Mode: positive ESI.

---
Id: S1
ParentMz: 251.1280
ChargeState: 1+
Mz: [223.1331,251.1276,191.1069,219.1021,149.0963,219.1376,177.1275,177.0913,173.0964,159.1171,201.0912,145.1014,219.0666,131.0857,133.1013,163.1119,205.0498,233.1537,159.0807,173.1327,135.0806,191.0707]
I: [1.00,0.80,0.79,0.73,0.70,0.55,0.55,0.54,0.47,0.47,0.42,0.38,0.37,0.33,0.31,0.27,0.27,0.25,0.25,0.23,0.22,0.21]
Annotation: The ion is C14H19O4+. Observed at 7.7 min.
Assigned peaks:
  131.0857 C10H11+
  133.1013 C10H13+
  135.0806 C9H11O+
  145.1014 C11H13+
  149.0963 C10H13O+
  159.0807 C11H11O+ (loss of C3H8O3)
  159.1171 C12H15+ (loss of C2H4O4)
  163.1119 C11H15O+ (loss of C3H4O3)
  173.0964 C12H13O+ (loss of C2H6O3)
  173.1327 C13H17+ (loss of CH2O4)
  177.0913 C11H13O2+ (loss of C3H6O2)
  177.1275 C12H17O+ (loss of C2H2O3)
  191.0707 C11H11O3+ (loss of C3H8O)
  191.1069 C12H15O2+ (loss of C2H4O2)
  201.0912 C13H13O2+ (loss of CH6O2)
  219.1021 C13H15O3+ (loss of CH4O)
  223.1331 C13H19O3+ (loss of CO)
  251.1276 C14H19O4+ precursor

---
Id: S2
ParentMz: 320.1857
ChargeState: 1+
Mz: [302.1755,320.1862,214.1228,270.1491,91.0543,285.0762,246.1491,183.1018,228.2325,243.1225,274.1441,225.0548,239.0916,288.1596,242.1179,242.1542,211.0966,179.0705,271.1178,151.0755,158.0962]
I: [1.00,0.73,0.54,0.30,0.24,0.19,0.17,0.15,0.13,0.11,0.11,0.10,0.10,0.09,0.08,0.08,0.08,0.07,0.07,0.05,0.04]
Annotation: Likely formula C18H25NO4 ([M+H]+, ion C18H26NO4+). Observed at 7.5 min.
Assigned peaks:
  91.0543 C7H7+
  151.0755 C9H11O2+
  158.0962 C11H12N+
  179.0705 C10H11O3+
  183.1018 C10H15O3+
  211.0966 C11H15O4+
  214.1228 C14H16NO+
  242.1179 C15H16NO2+ (loss of C3H10O2)
  242.1542 C16H20NO+ (loss of C2H6O3)
  246.1491 C15H20NO2+ (loss of C3H6O2)
  270.1491 C17H20NO2+ (loss of CH6O2)
  274.1441 C16H20NO3+ (loss of C2H6O)
  288.1596 C17H22NO3+ (loss of CH4O)
  302.1755 C18H24NO3+ (loss of H2O)
  320.1862 C18H26NO4+ precursor

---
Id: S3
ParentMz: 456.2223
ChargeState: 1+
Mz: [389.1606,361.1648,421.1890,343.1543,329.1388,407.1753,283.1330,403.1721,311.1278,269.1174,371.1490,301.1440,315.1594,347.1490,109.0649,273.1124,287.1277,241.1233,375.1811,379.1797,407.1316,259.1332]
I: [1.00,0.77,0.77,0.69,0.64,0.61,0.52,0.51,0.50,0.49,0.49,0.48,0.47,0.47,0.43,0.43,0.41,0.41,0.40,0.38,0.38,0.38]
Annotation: Likely formula C22H30O9 ([M+NH4]+, ion C22H34NO9+). Observed at 7.4 min.
Assigned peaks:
  109.0649 C7H9O+
  241.1233 C16H17O2+
  259.1332 C16H19O3+
  311.1278 C19H19O4+
  315.1594 C19H23O4+
  329.1388 C19H21O5+
  343.1543 C20H23O5+
  347.1490 C19H23O6+
  361.1648 C20H25O6+ (loss of C2H9NO3)
  371.1490 C21H23O6+ (loss of CH11NO3)
  375.1811 C21H27O6+ (loss of CH7NO3)
  389.1606 C21H25O7+ (loss of CH9NO2)

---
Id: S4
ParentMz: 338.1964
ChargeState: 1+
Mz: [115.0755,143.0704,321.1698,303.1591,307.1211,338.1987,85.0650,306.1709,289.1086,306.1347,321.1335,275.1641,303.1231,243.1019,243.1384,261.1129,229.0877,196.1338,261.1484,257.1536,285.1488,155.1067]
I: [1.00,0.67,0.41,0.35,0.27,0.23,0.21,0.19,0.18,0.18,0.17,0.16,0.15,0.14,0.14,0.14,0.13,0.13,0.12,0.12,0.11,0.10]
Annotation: The ion is C18H28NO5+. Observed at 7.5 min.
Assigned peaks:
  85.0650 C5H9O+
  115.0755 C6H11O2+
  143.0704 C7H11O3+
  155.1067 C9H15O2+
  196.1338 C11H18NO2+
  243.1019 C15H15O3+ (loss of C3H13NO2)
  243.1384 C16H19O2+ (loss of C2H9NO3)
  257.1536 C17H21O2+ (loss of CH7NO3)
  261.1129 C15H17O4+ (loss of C3H11NO)
  261.1484 C16H21O3+ (loss of C2H7NO2)
  275.1641 C17H23O3+ (loss of CH5NO2)
  285.1488 C18H21O3+ (loss of 2 H2O + NH3)
  303.1591 C18H23O4+ (loss of H2O + NH3)
  306.1709 C17H24NO4+ (loss of CH4O)
  321.1698 C18H25O5+ (loss of NH3)
  338.1987 C18H28NO5+ precursor

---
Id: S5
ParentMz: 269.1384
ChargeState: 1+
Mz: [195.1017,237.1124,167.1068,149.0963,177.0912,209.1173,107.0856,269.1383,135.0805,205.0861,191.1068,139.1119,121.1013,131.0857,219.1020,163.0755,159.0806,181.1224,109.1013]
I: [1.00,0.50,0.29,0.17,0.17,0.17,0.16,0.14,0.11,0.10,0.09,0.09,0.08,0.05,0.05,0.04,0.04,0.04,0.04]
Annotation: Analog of Methyl jasmonate (CCC=CCC1C(=O)CCC1CC(=O)OC); mass difference +43.9898, +CO2. So [M+H]+ of C14H20O5. The scaffold is a hypothesis. Observed at 7.4 min.
Assigned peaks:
  107.0856 C8H11+
  109.1013 C8H13+
  121.1013 C9H13+
  131.0857 C10H11+
  149.0963 C10H13O+
  163.0755 C10H11O2+
  167.1068 C10H15O2+
  177.0912 C11H13O2+ (loss of C3H8O3)
  191.1068 C12H15O2+ (loss of C2H6O3)
  195.1017 C11H15O3+ (loss of C3H6O2)
  209.1173 C12H17O3+ (loss of C2H4O2)
  219.1020 C13H15O3+ (loss of CH6O2)
  237.1124 C13H17O4+ (loss of CH4O)
  269.1383 C14H21O5+ precursor

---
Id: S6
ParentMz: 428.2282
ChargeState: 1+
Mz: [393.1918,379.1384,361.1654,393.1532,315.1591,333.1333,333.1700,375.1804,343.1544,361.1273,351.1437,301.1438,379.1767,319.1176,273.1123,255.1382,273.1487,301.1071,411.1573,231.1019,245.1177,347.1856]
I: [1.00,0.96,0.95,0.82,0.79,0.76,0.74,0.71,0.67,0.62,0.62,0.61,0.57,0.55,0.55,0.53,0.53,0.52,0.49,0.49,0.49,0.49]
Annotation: Likely formula C21H30O8 ([M+NH4]+, ion C21H34NO8+). Observed at 7.4 min.
Assigned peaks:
  231.1019 C14H15O3+
  301.1438 C18H21O4+
  315.1591 C19H23O4+
  333.1333 C18H21O6+ (loss of C3H13NO2)
  333.1700 C19H25O5+ (loss of C2H9NO3)
  343.1544 C20H23O5+ (loss of CH11NO3)
  347.1856 C20H27O5+ (loss of CH7NO3)
  351.1437 C18H23O7+ (loss of C3H11NO)
  361.1654 C20H25O6+ (loss of CH9NO2)
  375.1804 C21H27O6+ (loss of 2 H2O + NH3)
  379.1767 C20H27O7+ (loss of CH7NO)
  393.1918 C21H29O7+ (loss of H2O + NH3)

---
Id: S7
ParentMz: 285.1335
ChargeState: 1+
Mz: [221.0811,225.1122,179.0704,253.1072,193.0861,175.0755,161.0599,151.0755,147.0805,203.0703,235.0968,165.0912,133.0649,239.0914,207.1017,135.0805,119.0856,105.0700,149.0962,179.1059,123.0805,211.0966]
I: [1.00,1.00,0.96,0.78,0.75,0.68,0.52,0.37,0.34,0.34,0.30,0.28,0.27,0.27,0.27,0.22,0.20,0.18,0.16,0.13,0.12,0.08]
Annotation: Likely formula C14H20O6 ([M+H]+, ion C14H21O6+). Observed at 7.3 min.
Assigned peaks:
  105.0700 C8H9+
  119.0856 C9H11+
  123.0805 C8H11O+
  133.0649 C9H9O+
  135.0805 C9H11O+
  147.0805 C10H11O+
  149.0962 C10H13O+
  151.0755 C9H11O2+
  165.0912 C10H13O2+
  175.0755 C11H11O2+
  179.0704 C10H11O3+
  179.1059 C11H15O2+
  193.0861 C11H13O3+ (loss of C3H8O3)
  203.0703 C12H11O3+ (loss of C2H10O3)
  207.1017 C12H15O3+ (loss of C2H6O3)
  211.0966 C11H15O4+ (loss of C3H6O2)
  221.0811 C12H13O4+ (loss of C2H8O2)
  225.1122 C12H17O4+ (loss of C2H4O2)
  235.0968 C13H15O4+ (loss of CH6O2)
  239.0914 C12H15O5+ (loss of C2H6O)
  253.1072 C13H17O5+ (loss of CH4O)

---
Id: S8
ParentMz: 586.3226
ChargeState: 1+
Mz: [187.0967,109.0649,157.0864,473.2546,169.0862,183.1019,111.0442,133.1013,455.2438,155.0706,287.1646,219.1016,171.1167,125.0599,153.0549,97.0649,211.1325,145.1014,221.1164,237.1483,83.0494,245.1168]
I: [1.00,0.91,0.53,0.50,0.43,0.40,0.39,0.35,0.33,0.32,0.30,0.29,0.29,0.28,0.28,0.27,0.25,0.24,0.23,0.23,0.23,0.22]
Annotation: Likely formula C29H44O11 ([M+NH4]+, ion C29H48NO11+). Observed at 7.8 min.
Assigned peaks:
  83.0494 C5H7O+
  97.0649 C6H9O+
  109.0649 C7H9O+
  111.0442 C6H7O2+
  125.0599 C7H9O2+
  133.1013 C10H13+
  145.1014 C11H13+
  153.0549 C8H9O3+
  155.0706 C8H11O3+
  157.0864 C8H13O3+
  169.0862 C9H13O3+
  171.1167 C13H15+
  183.1019 C10H15O3+
  187.0967 C9H15O4+
  211.1325 C12H19O3+
  219.1016 C13H15O3+
  237.1483 C14H21O3+
  245.1168 C15H17O3+
  287.1646 C18H23O3+
  455.2438 C27H35O6+
  473.2546 C27H37O7+

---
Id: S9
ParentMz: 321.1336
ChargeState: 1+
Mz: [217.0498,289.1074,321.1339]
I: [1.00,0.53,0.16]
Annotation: Likely formula C17H20O6 ([M+H]+, ion C17H21O6+). Observed at 7.8 min.
Assigned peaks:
  217.0498 C12H9O4+
  289.1074 C16H17O5+ (loss of CH4O)
  321.1339 C17H21O6+ precursor

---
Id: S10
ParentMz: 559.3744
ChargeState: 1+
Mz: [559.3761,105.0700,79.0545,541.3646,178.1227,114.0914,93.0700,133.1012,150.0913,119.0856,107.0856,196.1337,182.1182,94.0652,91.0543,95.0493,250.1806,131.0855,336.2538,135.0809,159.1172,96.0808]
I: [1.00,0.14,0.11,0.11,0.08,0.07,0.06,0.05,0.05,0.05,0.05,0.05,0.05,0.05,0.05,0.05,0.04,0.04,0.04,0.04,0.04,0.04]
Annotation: The ion is C32H51N2O6+. Observed at 7.5 min.
Assigned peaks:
  79.0545 C6H7+
  91.0543 C7H7+
  93.0700 C7H9+
  94.0652 C6H8N+
  95.0493 C6H7O+
  96.0808 C6H10N+
  105.0700 C8H9+
  107.0856 C8H11+
  114.0914 C6H12NO+
  119.0856 C9H11+
  131.0855 C10H11+
  133.1012 C10H13+
  135.0809 C9H11O+
  150.0913 C9H12NO+
  159.1172 C12H15+
  178.1227 C11H16NO+
  182.1182 C10H16NO2+
  196.1337 C11H18NO2+
  250.1806 C15H24NO2+
  336.2538 C20H34NO3+
  541.3646 C32H49N2O5+ (loss of H2O)
  559.3761 C32H51N2O6+ precursor

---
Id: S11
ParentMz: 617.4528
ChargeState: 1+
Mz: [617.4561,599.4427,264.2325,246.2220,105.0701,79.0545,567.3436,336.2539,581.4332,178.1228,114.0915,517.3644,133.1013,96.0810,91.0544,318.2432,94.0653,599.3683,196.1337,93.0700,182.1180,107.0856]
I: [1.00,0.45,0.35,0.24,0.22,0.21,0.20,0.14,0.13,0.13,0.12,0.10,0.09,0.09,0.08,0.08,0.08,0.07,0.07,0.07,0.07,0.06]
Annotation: Likely formula C36H60N2O6 ([M+H]+, ion C36H61N2O6+). Observed at 7.7 min.
Assigned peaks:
  79.0545 C6H7+
  91.0544 C7H7+
  93.0700 C7H9+
  94.0653 C6H8N+
  96.0810 C6H10N+
  105.0701 C8H9+
  107.0856 C8H11+
  114.0915 C6H12NO+
  133.1013 C10H13+
  178.1228 C11H16NO+
  182.1180 C10H16NO2+
  196.1337 C11H18NO2+
  246.2220 C17H28N+
  264.2325 C17H30NO+
  318.2432 C20H32NO2+
  336.2539 C20H34NO3+
  517.3644 C30H49N2O5+
  581.4332 C36H57N2O4+ (loss of 2 H2O)
  599.4427 C36H59N2O5+ (loss of H2O)
  617.4561 C36H61N2O6+ precursor

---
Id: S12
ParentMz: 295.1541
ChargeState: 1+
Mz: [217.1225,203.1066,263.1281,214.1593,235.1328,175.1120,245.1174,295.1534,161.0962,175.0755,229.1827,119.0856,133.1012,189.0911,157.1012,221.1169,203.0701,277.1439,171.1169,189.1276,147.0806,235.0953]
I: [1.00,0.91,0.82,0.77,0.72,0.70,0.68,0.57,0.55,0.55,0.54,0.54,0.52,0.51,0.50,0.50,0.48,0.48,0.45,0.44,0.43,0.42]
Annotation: Likely formula C16H22O5 ([M+H]+, ion C16H23O5+). Observed at 7.4 min.
Assigned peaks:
  119.0856 C9H11+
  133.1012 C10H13+
  147.0806 C10H11O+
  157.1012 C12H13+
  161.0962 C11H13O+
  171.1169 C13H15+
  175.0755 C11H11O2+
  175.1120 C12H15O+
  189.0911 C12H13O2+
  189.1276 C13H17O+
  203.1066 C13H15O2+ (loss of C3H8O3)
  217.1225 C14H17O2+ (loss of C2H6O3)
  221.1169 C13H17O3+ (loss of C3H6O2)
  235.1328 C14H19O3+ (loss of C2H4O2)
  245.1174 C15H17O3+ (loss of CH6O2)
  263.1281 C15H19O4+ (loss of CH4O)
  277.1439 C16H21O4+ (loss of H2O)
  295.1534 C16H23O5+ precursor

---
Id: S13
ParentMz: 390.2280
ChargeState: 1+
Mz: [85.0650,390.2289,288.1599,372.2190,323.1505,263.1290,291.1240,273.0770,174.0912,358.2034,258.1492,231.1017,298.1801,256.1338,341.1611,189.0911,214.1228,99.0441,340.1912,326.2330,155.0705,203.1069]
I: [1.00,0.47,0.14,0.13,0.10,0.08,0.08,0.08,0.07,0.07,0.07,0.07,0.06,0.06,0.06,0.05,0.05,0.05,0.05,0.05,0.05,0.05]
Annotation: The ion is C22H32NO5+. Observed at 7.7 min.
Assigned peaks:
  85.0650 C5H9O+
  99.0441 C5H7O2+
  155.0705 C8H11O3+
  174.0912 C11H12NO+
  189.0911 C12H13O2+
  203.1069 C13H15O2+
  214.1228 C14H16NO+
  231.1017 C14H15O3+
  256.1338 C16H18NO2+
  258.1492 C16H20NO2+
  263.1290 C15H19O4+
  288.1599 C17H22NO3+
  291.1240 C16H19O5+ (loss of C6H13N)
  298.1801 C19H24NO2+ (loss of C3H8O3)
  340.1912 C21H26NO3+ (loss of CH6O2)
  390.2289 C22H32NO5+ precursor

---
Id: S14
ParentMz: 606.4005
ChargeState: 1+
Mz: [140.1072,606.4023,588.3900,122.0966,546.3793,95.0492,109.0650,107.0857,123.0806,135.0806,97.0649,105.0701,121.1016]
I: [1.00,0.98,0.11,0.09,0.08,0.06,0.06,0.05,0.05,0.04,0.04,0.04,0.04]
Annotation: The ion is C34H56NO8+. Observed at 7.7 min.
Assigned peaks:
  95.0492 C6H7O+
  97.0649 C6H9O+
  105.0701 C8H9+
  107.0857 C8H11+
  109.0650 C7H9O+
  121.1016 C9H13+
  122.0966 C8H12N+
  123.0806 C8H11O+
  135.0806 C9H11O+
  140.1072 C8H14NO+
  546.3793 C32H52NO6+ (loss of C2H4O2)
  588.3900 C34H54NO7+ (loss of H2O)
  606.4023 C34H56NO8+ precursor

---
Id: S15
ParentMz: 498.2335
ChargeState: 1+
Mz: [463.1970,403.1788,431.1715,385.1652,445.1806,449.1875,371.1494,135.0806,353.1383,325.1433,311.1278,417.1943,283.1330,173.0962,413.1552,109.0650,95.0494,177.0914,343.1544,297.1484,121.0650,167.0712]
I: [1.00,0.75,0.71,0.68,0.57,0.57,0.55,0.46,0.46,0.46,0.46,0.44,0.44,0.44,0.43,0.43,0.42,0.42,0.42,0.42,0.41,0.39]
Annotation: Likely formula C24H32O10 ([M+NH4]+, ion C24H36NO10+). Observed at 7.3 min.
Assigned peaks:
  95.0494 C6H7O+
  109.0650 C7H9O+
  121.0650 C8H9O+
  135.0806 C9H11O+
  167.0712 C9H11O3+
  173.0962 C12H13O+
  177.0914 C11H13O2+
  353.1383 C21H21O5+
  371.1494 C21H23O6+
  385.1652 C22H25O6+
  431.1715 C23H27O8+ (loss of CH9NO2)
  463.1970 C24H31O9+ (loss of H2O + NH3)

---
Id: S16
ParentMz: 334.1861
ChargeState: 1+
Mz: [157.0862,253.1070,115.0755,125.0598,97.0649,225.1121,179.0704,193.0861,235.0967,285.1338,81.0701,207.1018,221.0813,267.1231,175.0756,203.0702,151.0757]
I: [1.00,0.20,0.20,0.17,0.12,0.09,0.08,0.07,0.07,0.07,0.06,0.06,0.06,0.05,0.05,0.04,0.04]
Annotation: Likely formula C15H24O7 ([M+NH4]+, ion C15H28NO7+). Observed at 7.4 min.
Assigned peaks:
  81.0701 C6H9+
  97.0649 C6H9O+
  115.0755 C6H11O2+
  125.0598 C7H9O2+
  151.0757 C9H11O2+
  157.0862 C8H13O3+
  175.0756 C11H11O2+
  179.0704 C10H11O3+
  203.0702 C12H11O3+
  207.1018 C12H15O3+
  221.0813 C12H13O4+
  225.1121 C12H17O4+
  235.0967 C13H15O4+ (loss of C2H13NO3)
  253.1070 C13H17O5+ (loss of C2H11NO2)
  267.1231 C14H19O5+ (loss of CH9NO2)
  285.1338 C14H21O6+ (loss of CH7NO)

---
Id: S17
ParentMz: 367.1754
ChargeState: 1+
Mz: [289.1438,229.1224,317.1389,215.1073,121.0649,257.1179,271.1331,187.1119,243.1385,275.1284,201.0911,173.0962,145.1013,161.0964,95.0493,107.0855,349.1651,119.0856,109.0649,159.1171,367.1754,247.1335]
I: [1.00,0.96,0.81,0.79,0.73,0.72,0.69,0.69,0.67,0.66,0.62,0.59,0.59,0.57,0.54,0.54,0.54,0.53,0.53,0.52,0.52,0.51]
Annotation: The ion is C19H27O7+. Observed at 7.4 min.
Assigned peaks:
  95.0493 C6H7O+
  107.0855 C8H11+
  109.0649 C7H9O+
  119.0856 C9H11+
  121.0649 C8H9O+
  145.1013 C11H13+
  159.1171 C12H15+
  161.0964 C11H13O+
  173.0962 C12H13O+
  187.1119 C13H15O+
  201.0911 C13H13O2+
  215.1073 C14H15O2+
  229.1224 C15H17O2+
  243.1385 C16H19O2+
  247.1335 C15H19O3+
  257.1179 C16H17O3+
  271.1331 C17H19O3+ (loss of C2H8O4)
  275.1284 C16H19O4+ (loss of C3H8O3)
  289.1438 C17H21O4+ (loss of C2H6O3)
  317.1389 C18H21O5+ (loss of CH6O2)
  349.1651 C19H25O6+ (loss of H2O)
  367.1754 C19H27O7+ precursor

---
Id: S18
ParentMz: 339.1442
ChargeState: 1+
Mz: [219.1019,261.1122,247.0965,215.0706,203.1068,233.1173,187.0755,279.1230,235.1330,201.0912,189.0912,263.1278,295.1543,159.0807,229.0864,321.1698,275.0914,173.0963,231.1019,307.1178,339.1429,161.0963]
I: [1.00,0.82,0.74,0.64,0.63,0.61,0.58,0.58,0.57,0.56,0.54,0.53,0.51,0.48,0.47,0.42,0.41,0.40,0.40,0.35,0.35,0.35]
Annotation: The ion is C17H23O7+. Observed at 7.2 min.
Assigned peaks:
  159.0807 C11H11O+
  161.0963 C11H13O+
  173.0963 C12H13O+
  187.0755 C12H11O2+
  189.0912 C12H13O2+
  201.0912 C13H13O2+
  203.1068 C13H15O2+
  219.1019 C13H15O3+
  229.0864 C14H13O3+
  231.1019 C14H15O3+
  233.1173 C14H17O3+
  235.1330 C14H19O3+
  247.0965 C14H15O4+ (loss of C3H8O3)
  261.1122 C15H17O4+ (loss of C2H6O3)
  263.1278 C15H19O4+ (loss of C2H4O3)
  275.0914 C15H15O5+ (loss of C2H8O2)
  279.1230 C15H19O5+ (loss of C2H4O2)
  295.1543 C16H23O5+ (loss of CO2)
  307.1178 C16H19O6+ (loss of CH4O)
  339.1429 C17H23O7+ precursor

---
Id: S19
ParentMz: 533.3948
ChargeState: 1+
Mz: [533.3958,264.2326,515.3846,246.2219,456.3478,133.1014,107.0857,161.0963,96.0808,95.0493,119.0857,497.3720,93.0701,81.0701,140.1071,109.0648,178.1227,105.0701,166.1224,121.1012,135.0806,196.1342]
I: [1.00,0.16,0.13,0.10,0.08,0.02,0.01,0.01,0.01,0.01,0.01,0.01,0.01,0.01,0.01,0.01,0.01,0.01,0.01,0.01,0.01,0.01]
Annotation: The ion is C31H53N2O5+. Observed at 7.6 min.
Assigned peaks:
  81.0701 C6H9+
  93.0701 C7H9+
  95.0493 C6H7O+
  96.0808 C6H10N+
  105.0701 C8H9+
  107.0857 C8H11+
  109.0648 C7H9O+
  119.0857 C9H11+
  121.1012 C9H13+
  133.1014 C10H13+
  135.0806 C9H11O+
  140.1071 C8H14NO+
  161.0963 C11H13O+
  166.1224 C10H16NO+
  178.1227 C11H16NO+
  196.1342 C11H18NO2+
  246.2219 C17H28N+
  264.2326 C17H30NO+
  456.3478 C29H46NO3+ (loss of C2H7NO2)
  515.3846 C31H51N2O4+ (loss of H2O)
  533.3958 C31H53N2O5+ precursor

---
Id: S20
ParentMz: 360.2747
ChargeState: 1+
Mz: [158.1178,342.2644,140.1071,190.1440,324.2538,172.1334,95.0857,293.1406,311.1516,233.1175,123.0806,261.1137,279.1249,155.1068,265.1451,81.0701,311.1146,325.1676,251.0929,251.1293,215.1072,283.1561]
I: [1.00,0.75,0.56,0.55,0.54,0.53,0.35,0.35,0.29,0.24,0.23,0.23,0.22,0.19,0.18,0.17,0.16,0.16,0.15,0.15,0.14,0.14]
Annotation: Likely formula C19H37NO5 ([M+H]+, ion C19H38NO5+). Observed at 7.6 min.
Assigned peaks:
  81.0701 C6H9+
  95.0857 C7H11+
  123.0806 C8H11O+
  140.1071 C8H14NO+
  155.1068 C9H15O2+
  158.1178 C8H16NO2+
  172.1334 C9H18NO2+
  190.1440 C9H20NO3+
  324.2538 C19H34NO3+ (loss of 2 H2O)
  342.2644 C19H36NO4+ (loss of H2O)

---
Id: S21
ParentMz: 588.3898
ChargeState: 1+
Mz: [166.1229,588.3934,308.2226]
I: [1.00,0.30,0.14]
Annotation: The ion is C34H54NO7+. Observed at 7.6 min.
Assigned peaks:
  166.1229 C10H16NO+
  308.2226 C18H30NO3+
  588.3934 C34H54NO7+ precursor

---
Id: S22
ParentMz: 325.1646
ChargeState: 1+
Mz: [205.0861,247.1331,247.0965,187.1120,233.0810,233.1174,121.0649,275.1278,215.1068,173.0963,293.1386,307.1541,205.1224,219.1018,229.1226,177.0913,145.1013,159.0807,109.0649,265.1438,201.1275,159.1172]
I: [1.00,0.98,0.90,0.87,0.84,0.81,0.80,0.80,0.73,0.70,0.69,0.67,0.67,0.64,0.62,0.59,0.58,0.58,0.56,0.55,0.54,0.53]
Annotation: Likely formula C17H24O6 ([M+H]+, ion C17H25O6+). Observed at 7.5 min.
Assigned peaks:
  109.0649 C7H9O+
  121.0649 C8H9O+
  145.1013 C11H13+
  159.0807 C11H11O+
  159.1172 C12H15+
  173.0963 C12H13O+
  177.0913 C11H13O2+
  187.1120 C13H15O+
  201.1275 C14H17O+
  205.0861 C12H13O3+
  205.1224 C13H17O2+
  215.1068 C14H15O2+
  219.1018 C13H15O3+
  229.1226 C15H17O2+ (loss of C2H8O4)
  233.1174 C14H17O3+ (loss of C3H8O3)
  247.0965 C14H15O4+ (loss of C3H10O2)
  247.1331 C15H19O3+ (loss of C2H6O3)
  265.1438 C15H21O4+ (loss of C2H4O2)
  275.1278 C16H19O4+ (loss of CH6O2)
  293.1386 C16H21O5+ (loss of CH4O)
  307.1541 C17H23O5+ (loss of H2O)

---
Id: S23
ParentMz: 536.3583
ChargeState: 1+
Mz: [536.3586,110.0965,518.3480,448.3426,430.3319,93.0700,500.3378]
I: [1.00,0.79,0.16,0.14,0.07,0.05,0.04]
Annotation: The ion is C30H50NO7+. Observed at 7.2 min.
Assigned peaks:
  93.0700 C7H9+
  110.0965 C7H12N+
  430.3319 C27H44NO3+
  448.3426 C27H46NO4+ (loss of C3H4O3)
  500.3378 C30H46NO5+ (loss of 2 H2O)
  518.3480 C30H48NO6+ (loss of H2O)
  536.3586 C30H50NO7+ precursor

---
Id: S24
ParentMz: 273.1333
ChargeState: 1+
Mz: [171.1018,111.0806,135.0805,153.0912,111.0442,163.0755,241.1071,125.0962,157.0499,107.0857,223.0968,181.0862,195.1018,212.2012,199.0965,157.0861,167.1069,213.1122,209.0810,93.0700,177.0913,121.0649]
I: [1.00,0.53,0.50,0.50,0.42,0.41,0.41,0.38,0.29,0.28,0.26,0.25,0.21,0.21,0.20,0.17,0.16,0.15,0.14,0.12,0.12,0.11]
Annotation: Likely formula C13H20O6 ([M+H]+, ion C13H21O6+). Observed at 7.2 min.
Assigned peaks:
  93.0700 C7H9+
  107.0857 C8H11+
  111.0442 C6H7O2+
  111.0806 C7H11O+
  121.0649 C8H9O+
  125.0962 C8H13O+
  135.0805 C9H11O+
  153.0912 C9H13O2+
  157.0499 C7H9O4+
  157.0861 C8H13O3+
  163.0755 C10H11O2+
  167.1069 C10H15O2+
  171.1018 C9H15O3+
  177.0913 C11H13O2+ (loss of C2H8O4)
  181.0862 C10H13O3+ (loss of C3H8O3)
  195.1018 C11H15O3+ (loss of C2H6O3)
  199.0965 C10H15O4+ (loss of C3H6O2)
  209.0810 C11H13O4+ (loss of C2H8O2)
  213.1122 C11H17O4+ (loss of C2H4O2)
  223.0968 C12H15O4+ (loss of CH6O2)
  241.1071 C12H17O5+ (loss of CH4O)

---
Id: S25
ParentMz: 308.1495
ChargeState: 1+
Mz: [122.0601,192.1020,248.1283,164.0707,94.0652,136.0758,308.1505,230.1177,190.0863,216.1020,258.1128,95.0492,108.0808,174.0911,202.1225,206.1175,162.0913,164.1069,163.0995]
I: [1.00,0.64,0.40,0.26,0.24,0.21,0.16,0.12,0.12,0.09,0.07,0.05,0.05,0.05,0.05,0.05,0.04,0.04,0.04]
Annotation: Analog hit: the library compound | COC(Cc1ccc(NC(C)=O)cc1)C(=O)O | [M+H]+ | delta +70.0419 | +C4H6O. Ion C16H22NO5+, neutral C16H21NO5. Treat the relationship as a lead only. Observed at 7.5 min.
Assigned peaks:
  94.0652 C6H8N+
  95.0492 C6H7O+
  122.0601 C7H8NO+
  136.0758 C8H10NO+
  162.0913 C10H12NO+
  164.0707 C9H10NO2+
  164.1069 C10H14NO+
  192.1020 C11H14NO2+
  202.1225 C13H16NO+
  206.1175 C12H16NO2+
  216.1020 C13H14NO2+ (loss of C3H8O3)
  230.1177 C14H16NO2+ (loss of C2H6O3)
  248.1283 C14H18NO3+ (loss of C2H4O2)
  258.1128 C15H16NO3+ (loss of CH6O2)
  308.1505 C16H22NO5+ precursor

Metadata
MS platform: Q Exactive
Run type: standard
Material: DOM standard
Dataset: Moorea2021 Diel PearlJam Recharge
Tags: Coral reefs, DOM
